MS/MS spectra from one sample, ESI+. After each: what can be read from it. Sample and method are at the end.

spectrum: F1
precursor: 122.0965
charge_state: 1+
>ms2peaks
54.9495, int 1
56.9652, int 8
67.0545, int 2 C5H7+ loss of C3H5N
70.0129, int 1
76.0218, int 4
79.0180, int 22
79.0544, int 9 C6H7+ loss of C2H5N
81.0701, int 9 C6H9+ loss of C2H3N
88.0233, int 9
92.8887, int 1
93.0702, int 1
95.0491, int 3
95.0855, int 8 C7H11+ loss of HCN
97.0079, int 9
100.0243, int 7
105.0699, int 40 C8H9+ loss of NH3
118.0355, int 2
122.0964, int 100 C8H12N+ precursor
END
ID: Composition C8H12N+; not identified further. RT 3.0 min.

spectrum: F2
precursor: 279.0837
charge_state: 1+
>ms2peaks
80.9481, int 26
83.9615, int 4
261.0734, int 67 C12H14NaO5+ loss of H2O
279.0840, int 100 C12H16NaO6+ precursor
END
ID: Composition C12H16NaO6+; not identified further. RT 3.0 min.

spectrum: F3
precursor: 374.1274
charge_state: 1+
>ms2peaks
63.0056, int 5
84.0810, int 46 C5H10N+
99.0805, int 6 C6H11O+
102.0913, int 100 C5H12NO+
130.9961, int 6
276.1591, int 10 C16H22NO3+ loss of H2O4S
294.1689, int 72 C16H24NO4+ loss of SO3
374.1229, int 7 C16H24NO7S+ precursor
END
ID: Ion C16H24NO7S+, likely [M+H]+ of C16H23NO7S; structure open. RT 2.8 min.
Possible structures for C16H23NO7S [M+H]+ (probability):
  O=C(CCCCc1ccc(O)c(OS(=O)(=O)O)c1)N1CCC(O)CC1: 46%
  O=C(CCCCc1ccc(O)c(OS(=O)(=O)O)c1)N1CCCC(O)C1 (in silico): 3%
  none of these: 51%

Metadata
Sample origin: Homo sapiens
Instrument: Q Exactive
Preparation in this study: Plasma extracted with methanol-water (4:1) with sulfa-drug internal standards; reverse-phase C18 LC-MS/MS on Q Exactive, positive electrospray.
Run details: material: blood plasma; time: Visit1; extract: methanol-water (4:1); method: C18 positive mode Q Exactive; clinical group: sleep deprivation; sampling clock time: 11:15
Title: ONR Primary - Human-Plasma
